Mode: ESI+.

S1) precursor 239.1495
59.0497,23 <C3H7O+ (loss of C7H16O5)>|73.0288,12 <C3H5O2+ (loss of C7H18O4)>|89.0599,100 <C4H9O2+ (loss of C6H14O4)>|105.0336,45 <C7H5O+ (loss of C3H18O5)>|112.0870,7|133.0861,40 <C6H13O3+ (loss of C4H10O3)>|146.0964,7|163.0756,43|192.1020,16|195.1228,31 <C8H19O5+ (loss of C2H4O)>
Identity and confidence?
The ion is C10H23O6+. Likely class: Organooxygen compounds. May be an in-source fragment. Estimated probability 1.00. Retention time: 0.7 min.

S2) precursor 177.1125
58.0657,5|81.0701,6 <C6H9+ (loss of C2H8O4)>|95.0857,7 <C7H11+ (loss of CH6O4)>|97.0649,100 <C6H9O+ (loss of C2H8O3)>|98.0682,7|119.0493,13|123.0805,9 <C8H11O+ (loss of 3 H2O)>|141.0911,81 <C8H13O2+ (loss of 2 H2O)>|142.0945,8|149.0124,6
Which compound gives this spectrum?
C8H17O4+; most likely C8H16O4 as [M+H]+. No structure assigned. Estimated probability 0.96. Retention time: 0.7 min.
Ranked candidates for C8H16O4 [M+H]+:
CC(O)C1(O)CCC(O)OC1C (in silico): 0.18
2,3-Dihydropyrenophorolic acid, CC(O)CCC(O)CCC(=O)O: 0.04
none of these: 0.78

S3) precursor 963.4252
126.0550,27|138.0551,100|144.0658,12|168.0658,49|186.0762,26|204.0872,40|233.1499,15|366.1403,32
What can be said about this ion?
No annotation. Retention time: 0.7 min.

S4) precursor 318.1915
60.0814,13 <C3H10N+>|69.0704,22 <C5H9+>|71.0496,15 <C4H7O+>|85.0286,31 <C4H5O2+>|86.0967,12 <C5H12N+>|97.0649,18 <C6H9O+>|115.0756,36 <C6H11O2+>|157.0864,18 <C8H13O3+ (loss of C7H15NO3)>|201.1235,22|318.1912,100 <C15H28NO6+ precursor>
What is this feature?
Level 3: CAR 8:1;O2 | C15H27NO6 | [M+H]+. Retention time: 0.7 min.

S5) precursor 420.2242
70.0655,58|99.0440,37 <C5H7O2+>|123.0807,49 <C8H11O+>|147.0806,35 <C10H11O+>|163.1118,34 <C11H15O+>|165.0909,59 <C10H13O2+>|193.1222,23 <C12H17O2+>|205.1216,29 <C13H17O2+>|217.1187,54|223.1335,100 <C13H19O3+ (loss of C6H15NO6)>
What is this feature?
The ion is C19H34NO9+. Estimated probability 0.98. Retention time: 0.8 min.

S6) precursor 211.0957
87.0442,5 <C4H7O2+ (loss of C7H8O2)>|105.0337,56 <C7H5O+ (loss of C4H10O3)>|106.0370,5|149.0600,100 <C9H9O2+ (loss of C2H6O2)>|150.0634,12|167.0705,5 <C9H11O3+ (loss of C2H4O)>|211.0935,9
What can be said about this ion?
The ion is C11H15O4+. Likely class: Benzene and substituted derivatives. May be an in-source fragment. Estimated probability 1.00. Retention time: 0.8 min.

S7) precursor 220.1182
87.0443,44 <C4H7O2+ (loss of C5H11NO3)>|121.0650,23 <C8H9O+ (loss of CH9NO4)>|125.0599,17 <C7H9O2+ (loss of C2H9NO3)>|139.0756,29 <C8H11O2+ (loss of CH7NO3)>|143.0706,27 <C7H11O3+ (loss of C2H7NO2)>|149.0600,14 <C9H9O2+ (loss of H9NO3)>|167.0704,40 <C9H11O3+ (loss of 2 H2O + NH3)>|185.0811,100 <C9H13O4+ (loss of H2O + NH3)>|186.0848,12|203.0918,20 <C9H15O5+ (loss of NH3)>
Annotation?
The ion is C9H18NO5+. Estimated probability 1.00. Retention time: 0.8 min.

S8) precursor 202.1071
86.0602,85 <C4H8NO+ (loss of C5H8O3)>|97.0650,33 <C6H9O+ (loss of C3H7NO3)>|99.0442,100 <C5H7O2+ (loss of C4H9NO2)>|109.0650,78 <C7H9O+ (loss of C2H7NO3)>|113.0962,28 <C7H13O+ (loss of C2H3NO3)>|127.0755,34 <C7H11O2+ (loss of C2H5NO2)>|139.0755,42 <C8H11O2+ (loss of CH5NO2)>|155.1068,46|167.0705,25 <C9H11O3+ (loss of H2O + NH3)>|184.0969,54 <C9H14NO3+ (loss of H2O)>
What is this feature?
The ion is C9H16NO4+. Estimated probability 1.00. Retention time: 0.8 min.

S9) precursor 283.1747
73.0289,7|87.0442,10 <C4H7O2+ (loss of C8H20O5)>|89.0599,100 <C4H9O2+ (loss of C8H18O5)>|105.0700,6|121.0287,5|133.0860,48 <C6H13O3+ (loss of C6H14O4)>|177.1122,10 <C8H17O4+ (loss of C4H10O3)>|239.1492,19 <C10H23O6+ (loss of C2H4O)>|266.1386,16|283.1755,7 <C12H27O7+ precursor>
What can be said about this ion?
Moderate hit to Hexaethylene glycol, OCCOCCOCCOCCOCCOCCO; C12H26O7 as [M+H]+. The formula is firmer than the structure. (Organic oxygen compounds > Organooxygen compounds). Retention time: 0.9 min.

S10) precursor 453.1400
123.0441,48 <C7H7O2+>|139.0391,100 <C7H7O3+>|140.0428,4|140.0683,11|147.0440,10 <C9H7O2+>|165.0544,19 <C9H9O3+>|274.0925,8|291.0866,29 <C15H15O6+ (loss of C6H10O5)>
Which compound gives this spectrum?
C21H25O11+; most likely C21H24O11 as [M+H]+. No structure assigned. Likely class: Flavonoids. Estimated probability 0.98. Retention time: 0.9 min.
Ranked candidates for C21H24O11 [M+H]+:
Catechin 7-O-glucopyranoside, OCC1OC(Oc2cc(O)c3c(c2)OC(c2ccc(O)c(O)c2)C(O)C3)C(O)C(O)C1O: 0.50
Catechin-5-O-glucoside, OCC1OC(Oc2cc(O)cc3c2CC(O)C(c2ccc(O)c(O)c2)O3)C(O)C(O)C1O: 0.17
Catechin 4'-O-glucopyranoside, OCC1OC(Oc2ccc(C3Oc4cc(O)cc(O)c4CC3O)cc2O)C(O)C(O)C1O: 0.07
Catechin 3'-glucoside, OCC1OC(Oc2cc(C3Oc4cc(O)cc(O)c4CC3O)ccc2O)C(O)C(O)C1O: 0.05
none of these: 0.21

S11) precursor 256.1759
89.0599,100 <C4H9O2+ (loss of C6H17NO4)>|90.0630,4|133.0860,60 <C6H13O3+ (loss of C4H13NO3)>|134.0894,4|151.0967,6 <C6H15O4+ (loss of C4H11NO2)>|177.1123,8 <C8H17O4+ (loss of C2H9NO2)>|239.1491,60 <C10H23O6+ (loss of NH3)>|240.1525,9
What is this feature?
C10H22O6, seen as [M+NH4]+; assigned to pentaethylene glycol, OCCOCCOCCOCCOCCO. Likely class: Organooxygen compounds. Estimated probability 0.91. Retention time: 1.0 min.
Ranked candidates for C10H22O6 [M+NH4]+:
pentaethylene glycol, OCCOCCOCCOCCOCCO: 0.91
none of these: 0.09

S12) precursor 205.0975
118.0651,6 <C8H8N+ (loss of C3H5NO2)>|144.0809,10 <C10H10N+ (loss of CH3NO2)>|146.0601,66 <C9H8NO+ (loss of C2H5NO)>|147.0636,7|159.0919,8 <C10H11N2+ (loss of CH2O2)>|188.0707,100 <C11H10NO2+ (loss of NH3)>|189.0741,14
Best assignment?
Tryptophan, C11H12N2O2, [M+H]+, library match (level 2). SMILES C(N)(Cc1c[nH]c2ccccc12)C(=O)O The spectrum does not separate it from O=C(O)CNCc1c[nH]c2ccccc12. (Organoheterocyclic compounds > Indoles and derivatives). Retention time: 1.0 min.

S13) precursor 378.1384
85.0287,13 <C4H5O2+>|123.0442,14 <C7H7O2+>|140.0468,47 <C7H8O3+•>|155.0703,64 <C8H11O3+>|156.0743,6|180.0865,8 <C6H14NO5+ (loss of C9H10O5)>|181.0496,9 <C9H9O4+ (loss of C6H15NO6)>|199.0602,100 <C9H11O5+ (loss of C6H13NO5)>|200.0634,10
Which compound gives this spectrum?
[M+NH4]+ of C15H20O10: Glucosyringic acid, COc1cc(C(=O)O)cc(OC)c1OC1OC(CO)C(O)C(O)C1O, or an isomer much like it. Likely class: Tannins. Estimated probability 0.94. Retention time: 1.1 min.
Ranked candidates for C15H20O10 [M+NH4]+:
Glucosyringic acid, COc1cc(C(=O)O)cc(OC)c1OC1OC(CO)C(O)C(O)C1O: 0.40
Benzoic acid + 1O, 2MeO, O-Hex, COc1cc(C(=O)OC2OC(CO)C(O)C(O)C2O)cc(OC)c1O: 0.12
none of these: 0.48

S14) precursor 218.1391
87.0443,100 <C4H7O2+ (loss of C6H13NO2)>|95.0492,16 <C6H7O+ (loss of C4H13NO3)>|97.0649,14 <C6H9O+ (loss of C4H11NO3)>|141.0912,21 <C8H13O2+ (loss of C2H7NO2)>|149.0125,48|155.0705,21 <C8H11O3+ (loss of C2H9NO)>|172.1333,68 <C9H18NO2+ (loss of CH2O2)>|177.0069,26|183.0658,23|194.9444,13
Annotation?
The ion is C10H20NO4+. Likely class: Carboxylic acids and derivatives. Estimated probability 1.00. Retention time: 1.2 min.

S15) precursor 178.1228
58.0657,17 <C3H8N+ (loss of C8H8O)>|73.0288,9|91.0543,15 <C7H7+ (loss of C4H9NO)>|119.0493,48 <C8H7O+ (loss of C3H9N)>|128.9508,5|136.0759,100 <C8H10NO+ (loss of C3H6)>|137.0793,9|149.0125,9|178.1228,92 <C11H16NO+ precursor>
What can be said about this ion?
The ion is C11H16NO+. Estimated probability 1.00. Retention time: 1.2 min.
Ranked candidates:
Deterenol, CC(C)NCC(O)c1ccc(O)cc1 as [M+H-H2O]+: 0.16
trimethyl(phenacyl)azanium, C[N+](C)(C)CC(=O)c1ccccc1 as [M]+: 0.09
none of these: 0.75

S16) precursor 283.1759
73.0288,8|87.0443,14 <C4H7O2+ (loss of C8H20O5)>|89.0599,100 <C4H9O2+ (loss of C8H18O5)>|103.0391,33|103.0755,13|119.0706,6|133.0861,47 <C6H13O3+ (loss of C6H14O4)>|177.1128,9 <C8H17O4+ (loss of C4H10O3)>|221.1023,19|239.1492,27 <C10H23O6+ (loss of C2H4O)>
Best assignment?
Formula C12H26O7, ion [M+H]+. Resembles Hexaethylene glycol (OCCOCCOCCOCCOCCOCCO) but not peak for peak; possibly an isomer. Compound class: Organic oxygen compounds / Organooxygen compounds. Retention time: 1.2 min.

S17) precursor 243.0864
137.0599,12 <C8H9O2+ (loss of C3H6O4)>|140.0469,52 <C7H8O3+•>|155.0704,100 <C8H11O3+ (loss of C3H4O3)>|165.0549,18 <C9H9O3+ (loss of C2H6O3)>|181.0497,57 <C9H9O4+ (loss of C2H6O2)>|193.0498,24 <C10H9O4+ (loss of CH6O2)>|195.0654,13 <C10H11O4+ (loss of CH4O2)>|207.0654,22 <C11H11O4+ (loss of 2 H2O)>|225.0761,19 <C11H13O5+ (loss of H2O)>|243.0863,17 <C11H15O6+ precursor>
Which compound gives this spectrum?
C11H15O6+; most likely C11H14O6 as [M+H]+. No structure assigned. Likely class: Organooxygen compounds. Estimated probability 0.98. Retention time: 1.3 min.
Ranked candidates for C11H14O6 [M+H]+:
2,3-dihydroxy-1-(4-hydroxy-3,5-dimethoxyphenyl)propan-1-one, COc1cc(C(=O)C(O)CO)cc(OC)c1O: 0.48
methyl 2-hydroxy-2-(4-hydroxy-3,5-dimethoxyphenyl)acetate, COC(=O)C(O)c1cc(OC)c(O)c(OC)c1: 0.04
none of these: 0.48

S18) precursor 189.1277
84.0447,18|99.0442,19|105.0700,19 <C8H9+ (loss of C5H8O)>|145.1015,21 <C11H13+ (loss of C2H4O)>|146.0602,43|147.1170,100 <C11H15+ (loss of C2H2O)>|156.0936,18 <C12H12+•>|164.9846,21|171.1167,43 <C13H15+ (loss of H2O)>|189.1274,58 <C13H17O+ precursor>
Best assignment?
The ion is C13H17O+. Estimated probability 1.00. Retention time: 1.3 min.

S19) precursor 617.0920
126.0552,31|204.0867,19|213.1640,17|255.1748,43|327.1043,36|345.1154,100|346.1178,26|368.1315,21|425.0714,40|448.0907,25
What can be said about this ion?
Not annotated. Retention time: 1.3 min.

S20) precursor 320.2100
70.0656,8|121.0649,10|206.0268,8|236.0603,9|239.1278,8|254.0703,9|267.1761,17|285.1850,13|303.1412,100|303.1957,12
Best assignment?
Not annotated. Retention time: 1.3 min.

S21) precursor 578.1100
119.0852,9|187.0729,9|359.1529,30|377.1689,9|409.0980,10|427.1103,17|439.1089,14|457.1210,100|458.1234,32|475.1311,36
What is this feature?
No annotation. Retention time: 1.3 min.

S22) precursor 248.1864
85.0651,67 <C5H9O+ (loss of C7H17NO3)>|107.0859,44 <C8H11+ (loss of C4H15NO4)>|109.0650,38 <C7H9O+ (loss of C5H17NO3)>|121.0651,56 <C8H9O+ (loss of C4H17NO3)>|124.0874,65|125.0967,59 <C8H13O+ (loss of C4H13NO3)>|137.0598,39|155.0707,53|167.1071,100 <C10H15O2+ (loss of C2H11NO2)>|195.1018,82
Annotation?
C12H26NO4+; most likely C12H22O4 as [M+NH4]+. No structure assigned. Estimated probability 0.91. Retention time: 1.3 min.

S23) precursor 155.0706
67.0547,38 <C5H7+ (loss of C3H4O3)>|72.9375,25|81.0702,100 <C6H9+ (loss of C2H2O3)>|95.0493,39 <C6H7O+ (loss of C2H4O2)>|109.0650,68 <C7H9O+ (loss of CH2O2)>|111.0443,99 <C6H7O2+ (loss of C2H4O)>|113.9639,64|127.0755,25 <C7H11O2+ (loss of CO)>|137.0599,45 <C8H9O2+ (loss of H2O)>|155.0706,48 <C8H11O3+ precursor>
What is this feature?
The ion is C8H11O3+. Estimated probability 1.00. Retention time: 1.3 min.

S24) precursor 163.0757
80.9453,7|84.9599,7|105.0337,100 <C7H5O+ (loss of C3H6O)>|106.0370,8|116.9663,11|139.9823,38|163.0756,33 <C10H11O2+ precursor>
What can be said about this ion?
The ion is C10H11O2+. May be an in-source fragment. Estimated probability 1.00. Retention time: 1.3 min.

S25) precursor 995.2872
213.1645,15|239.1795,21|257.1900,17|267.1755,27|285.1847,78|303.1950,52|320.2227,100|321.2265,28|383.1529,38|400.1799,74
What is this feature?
Unknown. Retention time: 1.4 min.

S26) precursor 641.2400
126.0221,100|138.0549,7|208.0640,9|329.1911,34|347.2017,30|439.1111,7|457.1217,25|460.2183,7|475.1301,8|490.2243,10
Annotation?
No annotation. Retention time: 1.4 min.

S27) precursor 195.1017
73.0288,15 <C3H5O2+ (loss of C8H10O)>|89.0599,100|107.0857,35 <C8H11+ (loss of C3H4O3)>|131.0857,18 <C10H11+ (loss of CH2O2 + H2O)>|133.0861,22|135.0442,38 <C8H7O2+ (loss of C3H8O)>|135.0806,19 <C9H11O+ (loss of C2H4O2)>|149.0964,29 <C10H13O+ (loss of CH2O2)>|177.0912,26 <C11H13O2+ (loss of H2O)>|195.1017,72 <C11H15O3+ precursor>
Best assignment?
The ion is C11H15O3+. Estimated probability 1.00. Retention time: 1.4 min.

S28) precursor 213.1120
107.0857,35 <C8H11+ (loss of C3H6O4)>|123.0806,15 <C8H11O+ (loss of C3H6O3)>|131.0858,18 <C10H11+ (loss of CH6O4)>|149.0964,32 <C10H13O+ (loss of CH2O2 + H2O)>|151.0757,47 <C9H11O2+ (loss of C2H6O2)>|153.0913,26 <C9H13O2+ (loss of C2H4O2)>|169.0862,100 <C9H13O3+ (loss of C2H4O)>|177.0913,37 <C11H13O2+ (loss of 2 H2O)>|195.1018,88 <C11H15O3+ (loss of H2O)>|213.1107,15 <C11H17O4+ precursor>
What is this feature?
The ion is C11H17O4+. Estimated probability 1.00. Retention time: 1.4 min.

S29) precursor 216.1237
93.0702,22 <C7H9+ (loss of C3H9NO4)>|95.0494,22 <C6H7O+ (loss of C4H11NO3)>|99.0442,56 <C5H7O2+ (loss of C5H11NO2)>|111.0806,25 <C7H11O+ (loss of C3H7NO3)>|135.0805,26 <C9H11O+ (loss of CH7NO3)>|139.0755,31 <C8H11O2+ (loss of C2H7NO2)>|153.0912,38 <C9H13O2+ (loss of CH5NO2)>|163.0756,24 <C10H11O2+ (loss of 2 H2O + NH3)>|181.0862,100 <C10H13O3+ (loss of H2O + NH3)>|199.0968,29 <C10H15O4+ (loss of NH3)>
Identity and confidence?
The ion is C10H18NO4+. Estimated probability 1.00. Retention time: 1.4 min.

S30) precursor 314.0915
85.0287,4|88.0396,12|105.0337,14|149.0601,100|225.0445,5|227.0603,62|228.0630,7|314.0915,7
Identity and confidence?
No confident match or formula. Retention time: 1.5 min.

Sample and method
Organism: Homo sapiens
Acquired on: Q Exactive
Sample metadata: material: feces; method: C18 reverse phase, positive ESI, Q Exactive; time: day 5; extract: ethanol-water (9:1)
